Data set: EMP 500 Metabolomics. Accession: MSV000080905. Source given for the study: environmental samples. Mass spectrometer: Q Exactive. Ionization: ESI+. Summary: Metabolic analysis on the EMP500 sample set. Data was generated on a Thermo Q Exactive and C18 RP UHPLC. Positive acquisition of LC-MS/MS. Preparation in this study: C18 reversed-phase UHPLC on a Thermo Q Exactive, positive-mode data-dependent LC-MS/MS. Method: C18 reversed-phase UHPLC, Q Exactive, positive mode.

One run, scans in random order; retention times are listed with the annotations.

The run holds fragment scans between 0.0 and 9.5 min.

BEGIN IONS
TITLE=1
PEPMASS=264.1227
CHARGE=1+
70.0654 5 C4H8N+ (loss of C10H10O4)
72.0811 3
84.0445 1
84.9598 3
86.0966 5 C5H12N+ (loss of C9H6O4)
98.9753 3
100.0757 14 C5H10NO+ (loss of C9H8O3)
120.0808 3
121.0286 4
122.0713 21
128.0706 100 C6H10NO2+ (loss of C8H8O2)
129.0742 3
144.0481 5
144.9808 1
158.9966 1
162.9914 1
170.9965 1
177.0074 1
183.1021 3
216.9925 1
240.9095 3
264.1234 3 precursor
END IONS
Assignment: Likely formula C14H17NO4 ([M+H]+, ion C14H18NO4+). Estimated probability 0.94. Elutes at 0.75 min.
Structure candidates for C14H17NO4 [M+H]+, most likely first: 0.31 O=C(CCN1CCCC1C(=O)O)c1ccccc1O; 0.03 O=C(O)C(CN1CCCC1C(=O)O)c1ccccc1 (in silico); 0.66 something else

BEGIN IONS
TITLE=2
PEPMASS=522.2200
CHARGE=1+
70.0655 4
85.0285 10 C4H5O2+
86.0966 4
97.0281 1
102.0915 11
103.0543 6 C8H7+
120.0809 2
127.0391 2
131.0492 100 C9H7O+
132.0529 5
137.0600 4
145.0498 4 C6H9O4+
151.0394 4
163.0755 65 C10H11O2+
164.0789 2
179.0707 1
207.0651 2
277.0304 2
345.0227 4
447.3467 1
485.3598 6
486.3623 6
END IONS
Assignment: Likely formula C22H32O13 ([M+NH4]+, ion C22H36NO13+). Estimated probability 0.97. Elutes at 1.33 min.

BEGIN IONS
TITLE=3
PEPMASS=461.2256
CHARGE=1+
70.0655 15 C4H8N+
72.0810 85 C4H10N+
84.0446 4 C4H6NO+
86.0965 100 C5H12N+
87.0551 4 C3H7N2O+
102.0550 13 C4H8NO2+
116.0706 16 C5H10NO2+
129.1021 5 C6H13N2O+
148.0603 12 C5H10NO4+
173.0918 11 C7H13N2O3+
185.1657 4 C10H21N2O+
187.1079 10 C8H15N2O3+
188.0707 11 C11H10NO2+
201.0872 20 C8H13N2O4+
201.1234 5 C9H17N2O3+
215.1029 9 C9H15N2O4+
229.1191 4
229.1550 16 C11H21N2O3+
230.1575 5
231.1708 30 C11H23N2O3+
247.1289 4 C10H19N2O5+
261.1444 12 C11H21N2O5+
END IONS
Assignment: Likely formula C19H32N4O9 ([M+H]+, ion C19H33N4O9+). Estimated probability 0.92. Elutes at 0.83 min.

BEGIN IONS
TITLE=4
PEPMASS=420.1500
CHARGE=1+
69.0338 5 C4H5O+
70.0654 8
72.0811 7
85.0286 7 C4H5O2+
86.0965 9
107.0492 100 C7H7O+
107.0855 3
123.0803 6 C8H11O+
137.0600 3
137.0965 9 C9H13O+
141.0184 11 C6H5O4+
151.0390 18 C8H7O3+
153.0548 16 C8H9O3+
159.1172 5 C12H15+
163.1116 4 C11H15O+
165.0912 6 C10H13O2+
177.1278 5 C12H17O+
205.1223 10 C13H17O2+
209.0811 90 C11H13O4+
210.0841 5
223.1332 26 C13H19O3+ (loss of C4H7NO8)
227.0917 22 C11H15O5+ (loss of C6H11NO6)
END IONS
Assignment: Composition C17H26NO11+; not identified further. Estimated probability 0.99. Elutes at 1.47 min.

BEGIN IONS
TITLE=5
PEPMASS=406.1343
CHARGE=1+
69.0340 19 C4H5O+
70.0656 26
72.0812 25
81.0340 16 C5H5O+
85.0285 100 C4H5O2+
86.0965 35
87.0081 18 C3H3O3+
97.0284 33 C5H5O2+
99.0444 18 C5H7O2+
105.0184 42 C3H5O4+
109.0285 63 C6H5O2+
121.0284 26 C7H5O2+
127.0391 89 C6H7O3+
137.0602 21 C8H9O2+
141.0548 62 C7H9O3+
145.0495 41 C6H9O4+
159.0288 28 C6H7O5+
165.0546 28 C9H9O3+
177.0557 17 C10H9O3+
231.0487 22
249.0767 18 C13H13O5+ (loss of C3H11NO6)
375.1465 18
END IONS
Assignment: Composition C16H24NO11+; not identified further. Class: Organooxygen compounds. Estimated probability 0.99. Elutes at 1.32 min.

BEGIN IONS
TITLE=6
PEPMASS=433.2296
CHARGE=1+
70.0655 12 C4H8N+
72.0811 100 C4H10N+
74.0603 8 C3H8NO+
86.0965 77 C5H12N+
88.0394 4
102.0550 12 C4H8NO2+
118.0864 4
132.1020 9 C6H14NO2+
173.0554 6 C6H9N2O4+
173.0926 6 C7H13N2O3+
173.1284 11 C8H17N2O2+
183.1124 4
187.1083 13 C8H15N2O3+
197.1284 4
201.1234 74 C9H17N2O3+
205.0471 7
205.1182 19 C8H17N2O4+
215.1399 4
217.0818 7 C8H13N2O5+
229.1185 49 C10H17N2O4+
243.1346 6 C11H19N2O4+ (loss of C7H14N2O4)
328.1869 9 C15H26N3O5+ (loss of C3H7NO3)
END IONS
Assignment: Likely formula C18H32N4O8 ([M+H]+, ion C18H33N4O8+). Class: Polypeptides. Estimated probability 0.97. Elutes at 1.32 min.
Structure candidates for C18H32N4O8 [M+H]+, most likely first: 0.08 Asp-Leu-Val-Ser, CC(C)CC(NC(=O)C(N)CC(=O)O)C(=O)NC(C(=O)NC(CO)C(=O)O)C(C)C; 0.03 CC(C)CC(NC(=O)C(CC(=O)O)NC(=O)C(N)C(C)C)C(=O)NC(CO)C(=O)O (in silico); 0.89 something else

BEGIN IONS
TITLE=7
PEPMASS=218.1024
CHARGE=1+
57.0703 2
69.0702 11 C5H9+ (loss of C4H7NO5)
86.0965 34 C5H12N+ (loss of C4H4O5)
87.0078 3
104.0342 28 C3H6NO3+ (loss of C6H10O2)
112.0393 10 C5H6NO2+ (loss of C4H10O3)
112.0757 4
116.0343 21 C4H6NO3+ (loss of C5H10O2)
130.0862 3
132.1022 2
144.0808 3
154.0863 8 C8H12NO2+ (loss of CH2O2 + H2O)
156.1383 3
160.0758 3
168.1020 4
172.0969 100 C8H14NO3+ (loss of CH2O2)
173.1089 5
174.0674 2
186.1124 7
189.0909 6
200.1648 3
201.0892 2
END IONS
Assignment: Likely formula C9H15NO5 ([M+H]+, ion C9H16NO5+). Estimated probability 0.96. Elutes at 1.74 min.
Structure candidates for C9H15NO5 [M+H]+, most likely first: 0.20 2-[(2-carboxyacetyl)amino]-4-methylpentanoic acid, CC(C)CC(NC(=O)CC(=O)O)C(=O)O (in silico); 0.80 something else

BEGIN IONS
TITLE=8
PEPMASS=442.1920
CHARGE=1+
69.0339 9 C4H5O+
69.0702 8 C5H9+
70.0655 29
72.0811 8
85.0286 100 C4H5O2+
86.0966 8
91.0391 7 C3H7O3+
95.0127 3
97.0285 29 C5H5O2+
99.0439 3
116.0706 6
127.0391 39 C6H7O3+
141.0183 83 C6H5O4+
145.0497 97 C6H9O4+
159.0290 17 C6H7O5+
163.0602 23 C6H11O5+
169.1336 3
183.1493 3
197.1288 5
213.1237 8
230.1135 12
321.0823 3
END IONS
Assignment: Composition C17H32NO12+; not identified further. Estimated probability 1.00. Elutes at 1.08 min.

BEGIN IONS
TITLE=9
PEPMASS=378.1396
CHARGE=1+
70.0655 11
72.0811 34
84.0447 8
85.0286 14 C4H5O2+
86.0965 20
94.0290 10
95.0492 7 C6H7O+
102.0552 6
116.0709 11
120.0811 10
123.0443 10 C7H7O2+
130.0501 9
137.0600 10 C8H9O2+
140.0468 47 C7H8O3+•
144.0659 8
145.0497 6 C6H9O4+
155.0705 62 C8H11O3+
162.0762 38 C6H12NO4+
181.0495 14 C9H9O4+ (loss of C6H15NO6)
186.0764 6 C8H12NO4+ (loss of C7H12O6)
199.0602 100 C9H11O5+ (loss of C6H13NO5)
345.1354 9
END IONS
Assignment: Composition C15H24NO10+; not identified further. Class: Tannins. Estimated probability 1.00. Elutes at 0.76 min.

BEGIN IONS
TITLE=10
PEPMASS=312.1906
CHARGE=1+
70.0654 100 C4H8N+
72.0811 17 C4H10N+
98.0602 6
104.0529 5
105.0699 2
115.0753 5
116.0706 24 C5H10NO2+ (loss of C10H16N2O2)
119.0339 4
122.0965 4
126.0551 2
136.0758 17
151.0391 30
169.1337 43 C9H17N2O+ (loss of C6H9NO3)
180.0882 13
197.1286 42 C10H17N2O2+ (loss of C5H9NO2)
198.1324 3
199.0687 2
213.1235 79 C10H17N2O3+ (loss of C5H9NO)
214.1270 5
215.1392 16
303.1219 5
312.1894 19 precursor
END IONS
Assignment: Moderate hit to Val-pro-pro, CC(C)C(N)C(=O)N1CCCC1C(=O)N1CCCC1C(=O)O; C15H25N3O4 as [M+H]+. The formula is firmer than the structure. Elutes at 0.72 min.

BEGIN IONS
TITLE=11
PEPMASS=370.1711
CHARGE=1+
57.0339 2
57.0704 43 C4H9+
70.0654 2
72.0810 2
85.0285 5 C4H5O2+
85.0649 27 C5H9O+
86.0966 2
103.0753 4
113.0234 2
131.0339 2
141.0183 14 C6H5O4+
147.0442 1
151.0391 13 C8H7O3+
152.0425 4
159.0289 2
159.1017 100 C8H15O3+
160.1052 4
175.0391 3
177.1122 45 C8H17O4+ (loss of C6H11NO6)
178.1157 2
207.0654 5 C11H11O4+ (loss of C3H17NO6)
208.0684 1
END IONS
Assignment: Likely formula C14H24O10 ([M+NH4]+, ion C14H28NO10+). Estimated probability 0.98. Elutes at 1.75 min.

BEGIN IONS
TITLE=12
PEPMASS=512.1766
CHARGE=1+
70.0655 24 C4H8N+
72.0812 10 C4H10N+
81.0336 10 C5H5O+
85.0284 9 C4H5O2+
86.0967 7 C5H12N+
106.0287 33 C6H4NO+
109.0285 14 C6H5O2+
120.0809 8 C8H10N+
124.0394 68 C6H6NO2+
127.0390 10 C6H7O3+
136.0760 7 C8H10NO+
137.0599 7 C8H9O2+
149.0601 17 C9H9O2+
151.0395 11 C8H7O3+
167.0704 100 C9H11O3+
177.0548 68 C10H9O3+
181.0861 7 C10H13O3+
209.0811 49 C11H13O4+
211.0968 15 C11H15O4+
227.0911 56 C11H15O5+
250.0704 22 C12H12NO5+
268.0814 49 C12H14NO6+
END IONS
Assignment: Composition C23H30NO12+; not identified further. Estimated probability 0.99. Elutes at 1.40 min.

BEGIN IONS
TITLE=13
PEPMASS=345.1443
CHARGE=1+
70.0655 10
72.0811 21
86.0966 6 C5H12N+
91.0543 4 C7H7+
102.0915 9 C5H12NO+
107.0495 3 C7H7O+
116.0707 10 C5H10NO2+
118.0860 5 C5H12NO2+
119.0491 5 C8H7O+
130.0862 2
136.0759 100 C8H10NO+
137.0600 5
137.0791 3
165.0546 3 C9H9O3+ (loss of C9H12N2O2)
171.1493 2
182.0820 5 C9H12NO3+ (loss of C9H9NO2)
183.1133 7
201.1234 6
228.1344 4
229.1192 2
299.0899 3
345.1466 3 precursor
END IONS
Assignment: Level 3: C18H20N2O5 | [M+H]+ | Tyr-Tyr or isomer | NC(Cc1ccc(O)cc1)C(=O)NC(Cc1ccc(O)cc1)C(=O)O. Elutes at 1.01 min.

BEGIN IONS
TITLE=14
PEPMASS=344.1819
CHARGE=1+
70.0654 21 C4H8N+
72.0811 5 C4H10N+
86.0966 24 C5H12N+
87.0441 2
88.0395 3
116.0707 100 C5H10NO2+
117.0742 2
123.1168 2
129.1025 2 C6H13N2O+
137.0598 2
138.0912 2
141.1024 4
144.1020 5
147.0442 2
156.1021 3
181.0496 4
183.1129 5
186.1238 3
200.1395 6
201.1235 42 C9H17N2O3+ (loss of C6H9NO3)
202.1268 2
229.1186 5
END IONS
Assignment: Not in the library, but it fragments like Valylproline (CC(C)C(N)C(=O)N1CCCC1C(=O)O) offset by +129.0426 = +C5H7NO3. Likely C15H25N3O6, observed as [M+H]+. The scaffold is a hypothesis. Elutes at 1.56 min.

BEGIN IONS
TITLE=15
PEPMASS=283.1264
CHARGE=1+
70.0654 18 C4H8N+
72.0811 96 C4H10N+
73.0844 36
74.0603 10 C3H8NO+
86.0966 7 C5H12N+ (loss of C6H8NNaO5)
89.0599 13 C4H9O2+ (loss of C7H11N2NaO3)
116.0707 8 C5H10NO2+ (loss of C6H10NNaO3)
120.0809 8 C8H10N+ (loss of C3H10NNaO5)
121.0285 91 C7H5O2+ (loss of C4H15N2NaO3)
136.0758 39 C8H10NO+ (loss of C3H10NNaO4)
137.0796 32
139.0387 11 C7H7O3+ (loss of C4H13N2NaO2)
147.0441 13 C9H7O2+ (loss of C2H13N2NaO3)
152.0320 16 C5H7NNaO3+ (loss of C6H13NO2)
152.0571 10
154.0839 7 C6H13NNaO2+ (loss of C5H7NO3)
161.0600 10 C10H9O2+ (loss of CH11N2NaO3)
170.0428 39 C5H9NNaO4+ (loss of C6H11NO)
182.0814 8 C9H12NO3+ (loss of C2H8NNaO2)
183.0850 14
190.0496 13
283.1262 100 precursor
END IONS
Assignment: Composition C11H20N2NaO5+; not identified further. Another ion of the same compound would help confirm this. Estimated probability 0.91. Elutes at 0.65 min.

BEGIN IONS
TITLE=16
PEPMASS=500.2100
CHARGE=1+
70.0656 7
72.0814 2
85.0289 1
86.0967 2
97.0287 1
107.0497 4 C7H7O+
116.0708 2
137.0598 100 C8H9O2+
138.0635 5
149.0601 10 C9H9O2+
151.0756 4
160.9884 1
167.0704 11 C9H11O3+
177.0553 2
185.0430 5
213.0921 8 C14H13O2+
241.0864 8 C15H13O3+
273.0597 17 C11H13O8+
273.1117 51 C16H17O4+
274.1155 2
285.1117 1
323.0399 13
END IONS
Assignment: Likely formula C23H30O11 ([M+NH4]+, ion C23H34NO11+). Estimated probability 0.96. Elutes at 1.09 min.

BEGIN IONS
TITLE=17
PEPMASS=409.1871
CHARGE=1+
70.0654 3
72.0811 3
86.0965 5 C5H12N+
116.0706 2
118.0650 1
120.0810 4
132.0807 1
136.0757 8 C8H10NO+
144.0806 3
146.0601 18 C9H8NO+
151.0388 2
159.0919 3
182.0815 2
188.0708 100 C11H10NO2+
189.0741 8
205.0974 31 C11H13N2O2+
206.1007 2
213.1239 2
235.1077 3
249.1599 2
END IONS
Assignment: Composition C22H25N4O4+; not identified further. Estimated probability 0.98. Elutes at 0.98 min.
Structure candidates, most likely first: 0.30 Tryptophan, NC(Cc1c[nH]c2ccccc12)C(=O)O as [2M+H]+; 0.08 NCC(=O)NC(Cc1ccccc1)C(=O)NC(Cc1c[nH]c2ccccc12)C(=O)O as [M+H]+; 0.62 something else

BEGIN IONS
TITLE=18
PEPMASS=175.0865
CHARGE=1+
60.0561 6
70.0655 12 C4H8N+ (loss of C6H3NO)
72.0812 4
74.9312 3
85.0287 3
87.0442 6
92.9001 7
114.0551 27
115.0586 3
116.0707 8
118.0652 75 C8H8N+ (loss of C2H3NO)
125.0025 5
129.0447 3
130.0652 47 C9H8N+ (loss of CH3NO)
132.0444 3
133.9267 8
147.0645 3
151.9377 25
157.0762 100 C10H9N2+ (loss of H2O)
158.0602 39 C10H8NO+ (loss of NH3)
158.0797 5
175.0871 14 precursor
END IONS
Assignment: Likely formula C10H10N2O ([M+H]+, ion C10H11N2O+). Estimated probability 0.95. Elutes at 0.86 min.
Structure candidates for C10H10N2O [M+H]+, most likely first: 0.33 2-amino-1-(1H-indol-3-yl)ethanone, NCC(=O)c1c[nH]c2ccccc12; 0.67 something else

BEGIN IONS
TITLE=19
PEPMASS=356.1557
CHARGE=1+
57.0341 2
70.0654 11
71.0495 14 C4H7O+
72.0810 5
85.0287 3
86.0967 4
89.0597 5 C4H9O2+
99.0441 1
113.0237 1
113.9638 3
116.0708 4
121.0284 11 C7H5O2+
130.0863 7
132.1020 1
141.0182 12 C6H5O4+
145.0860 100 C7H13O3+
146.0897 3
163.0966 44 C7H15O4+ (loss of C6H11NO6)
181.0975 4
209.0925 2
221.0557 12
337.1035 4
END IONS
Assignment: Likely formula C13H22O10 ([M+NH4]+, ion C13H26NO10+). Estimated probability 0.95. Elutes at 1.17 min.

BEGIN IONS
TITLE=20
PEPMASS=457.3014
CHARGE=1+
58.0623 1
60.8970 1
70.0655 23 C4H8N+
72.0812 5 C4H10N+
86.0965 54 C5H12N+
116.0706 100 C5H10NO2+
127.0875 1
147.8346 1
187.1072 2
188.0714 3
201.1236 2
207.0657 5
229.1550 84 C11H21N2O3+
230.1137 6 C9H16N3O4+
230.1585 6
307.0467 2
END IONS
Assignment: Composition C22H41N4O6+; not identified further. Class: Carboxylic acids and derivatives. Estimated probability 0.99. Elutes at 0.99 min.

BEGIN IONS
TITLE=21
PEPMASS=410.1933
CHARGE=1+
70.0655 22 C4H8N+
72.0811 91 C4H10N+
84.0446 23 C4H6NO+
86.0966 41 C5H12N+
88.0398 12 C3H6NO2+
102.0547 22 C4H8NO2+
120.0810 40 C8H10N+
131.0493 7 C9H7O+
133.0613 6 C4H9N2O3+
136.0758 100 C8H10NO+
144.0816 13 C10H10N+
151.0400 7 C8H7O3+
163.0762 13 C10H11O2+
166.0866 24 C9H12NO2+
182.0819 7 C9H12NO3+
183.1131 7 C9H15N2O2+
201.1237 36 C9H17N2O3+
213.1247 15 C10H17N2O3+ (loss of C9H11NO4)
226.0826 6 C9H12N3O4+ (loss of C10H16O3)
229.1187 30 C10H17N2O4+ (loss of C9H11NO3)
249.1597 45 C14H21N2O2+ (loss of C5H7NO5)
293.1143 6 C14H17N2O5+ (loss of C5H11NO2)
END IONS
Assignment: Likely formula C19H27N3O7 ([M+H]+, ion C19H28N3O7+). Class: Polypeptides. Estimated probability 0.96. Elutes at 1.27 min.
Structure candidates for C19H27N3O7 [M+H]+, most likely first: 0.48 Val-Glu-Tyr, CC(C)C(N)C(=O)NC(CCC(=O)O)C(=O)NC(Cc1ccc(O)cc1)C(=O)O; 0.08 Glu-Val-Tyr, CC(C)C(NC(=O)C(N)CCC(=O)O)C(=O)NC(Cc1ccc(O)cc1)C(=O)O; 0.44 something else

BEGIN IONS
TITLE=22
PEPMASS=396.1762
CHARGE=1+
70.0654 26 C4H8N+
72.0811 24 C4H10N+
74.0603 34 C3H8NO+
84.0446 18 C4H6NO+
86.0966 23 C5H12N+
102.0551 22 C4H8NO2+
104.0706 42 C4H10NO2+
120.0809 94 C8H10N+
136.0759 85 C8H10NO+
140.0706 64 C7H10NO2+
158.0813 16 C7H12NO3+
166.0865 100 C9H12NO2+
168.0656 15 C8H10NO3+
185.0924 37 C8H13N2O3+
203.1025 67 C8H15N2O4+ (loss of C10H11NO3)
206.0812 10 C11H12NO3+ (loss of C7H14N2O4)
213.0869 21 C9H13N2O4+ (loss of C9H13NO3)
231.0968 34 C9H15N2O5+ (loss of C9H11NO2)
233.0925 9 C12H13N2O3+ (loss of C6H13NO4)
234.1336 26 C10H20NO5+ (loss of C8H6N2O2)
251.1026 100 C12H15N2O4+ (loss of C6H11NO3)
279.0971 15 C13H15N2O5+ (loss of C5H11NO2)
END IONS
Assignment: Likely formula C18H25N3O7 ([M+H]+, ion C18H26N3O7+). Estimated probability 0.96. Elutes at 1.49 min.
Structure candidates for C18H25N3O7 [M+H]+, most likely first: 0.13 Asp-Tyr-Val, CC(C)C(NC(=O)C(Cc1ccc(O)cc1)NC(=O)C(N)CC(=O)O)C(=O)O; 0.87 something else

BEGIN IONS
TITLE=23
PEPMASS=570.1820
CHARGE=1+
69.0337 11 C4H5O+
70.0655 18 C4H8N+
72.0815 3
81.0336 17 C5H5O+
85.0285 26 C4H5O2+
86.0968 7 C5H12N+
97.0286 18 C5H5O2+
99.0442 3
106.0288 58 C6H4NO+
109.0285 35 C6H5O2+
124.0394 100 C6H6NO2+
127.0390 19 C6H7O3+
131.0497 6 C9H7O+
141.0544 14 C7H9O3+
145.0500 5 C6H9O4+
163.0758 5 C10H11O2+
250.0708 60 C12H12NO5+
251.0741 3
268.0813 71 C12H14NO6+
269.0861 6
408.1294 57 C19H22NO9+ (loss of C6H10O5)
409.1329 6
END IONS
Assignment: Composition C25H32NO14+; not identified further. Estimated probability 0.99. Elutes at 1.50 min.

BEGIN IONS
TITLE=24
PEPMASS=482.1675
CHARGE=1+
69.0338 10 C4H5O+
81.0337 19 C5H5O+
85.0285 9 C4H5O2+
86.0966 5 C5H12N+
97.0285 7 C5H5O2+
99.0442 5 C5H7O2+
106.0288 59 C6H4NO+
109.0285 24 C6H5O2+
119.0491 5 C8H7O+
124.0394 100 C6H6NO2+
127.0390 12 C6H7O3+
131.0492 6 C9H7O+
137.0598 42 C8H9O2+
147.0440 20 C9H7O2+
151.0756 12 C9H11O2+
163.0753 5 C10H11O2+
179.0702 18 C10H11O3+
181.0860 33 C10H13O3+
250.0709 41 C12H12NO5+
268.0813 57 C12H14NO6+
269.0853 5
434.1454 6 C21H24NO9+ (loss of CH4O2)
END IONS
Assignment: Likely formula C22H27NO11 ([M+H]+, ion C22H28NO11+). Class: Organooxygen compounds. Estimated probability 0.97. Elutes at 1.51 min.
Structure candidates for C22H27NO11 [M+H]+, most likely first: 0.13 COc1cc(C(O)C(O)CO)ccc1OC1OC(COC(=O)c2cccnc2)C(O)C(O)C1O (in silico); 0.87 something else
